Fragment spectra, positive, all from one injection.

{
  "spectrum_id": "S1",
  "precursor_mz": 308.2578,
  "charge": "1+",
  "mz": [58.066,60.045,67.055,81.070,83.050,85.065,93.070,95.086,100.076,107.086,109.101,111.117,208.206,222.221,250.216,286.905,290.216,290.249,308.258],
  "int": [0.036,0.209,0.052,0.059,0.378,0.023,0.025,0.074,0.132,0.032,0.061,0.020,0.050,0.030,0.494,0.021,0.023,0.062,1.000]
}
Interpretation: Composition C19H34NO2+; not identified further. Estimated probability 0.94. Eluted at 256 s.
Assigned peaks: 308.258: C19H34NO2+ precursor; 290.249: C19H32NO+ (H2O lost); 250.216: C16H28NO+ (C3H6O lost); 222.221: C15H28N+ (C4H6O2 lost); 208.206: C14H26N+ (C5H8O2 lost); 111.117: C8H15+ (C11H19NO2 lost); 109.101: C8H13+ (C11H21NO2 lost); 107.086: C8H11+; 100.076: C5H10NO+; 95.086: C7H11+; 93.070: C7H9+; 85.065: C5H9O+; 83.050: C5H7O+; 81.070: C6H9+; 67.055: C5H7+; 60.045: C2H6NO+; 58.066: C3H8N+

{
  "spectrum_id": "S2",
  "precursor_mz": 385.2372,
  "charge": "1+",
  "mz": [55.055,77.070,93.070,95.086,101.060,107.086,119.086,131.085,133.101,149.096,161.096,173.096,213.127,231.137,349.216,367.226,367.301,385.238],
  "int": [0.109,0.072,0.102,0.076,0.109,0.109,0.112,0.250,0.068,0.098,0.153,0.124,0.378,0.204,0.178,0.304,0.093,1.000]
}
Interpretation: Composition C24H33O4+; not identified further. Likely class: Steroids and steroid derivatives. Estimated probability 0.99. Eluted at 259 s.
Assigned peaks: 385.238: C24H33O4+ precursor; 367.226: C24H31O3+ (H2O lost); 349.216: C24H29O2+ (2 H2O lost); 231.137: C15H19O2+ (C9H14O2 lost); 213.127: C15H17O+ (C9H16O3 lost); 173.096: C12H13O+; 161.096: C11H13O+; 149.096: C10H13O+; 133.101: C10H13+; 131.085: C10H11+; 119.086: C9H11+; 107.086: C8H11+; 101.060: C5H9O2+; 95.086: C7H11+; 93.070: C7H9+; 55.055: C4H7+

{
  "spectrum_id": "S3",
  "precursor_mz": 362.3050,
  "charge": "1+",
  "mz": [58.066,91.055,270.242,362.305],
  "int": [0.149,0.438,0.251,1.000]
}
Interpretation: Composition C23H40NO2+; not identified further. Likely class: Benzene and substituted derivatives. Estimated probability 1.00. Eluted at 256 s.
Assigned peaks: 362.305: C23H40NO2+ precursor; 270.242: C16H32NO2+ (C7H8 lost); 91.055: C7H7+; 58.066: C3H8N+

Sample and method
Source: Homo sapiens
Mass spectrometer: Q Exactive
Material: feces
Time: visit T1
Treatment: anti-inflammatory diet
Clinical group: rheumatoid arthritis
Method: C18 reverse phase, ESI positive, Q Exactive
Extract: methanol-water (1:1)
Title: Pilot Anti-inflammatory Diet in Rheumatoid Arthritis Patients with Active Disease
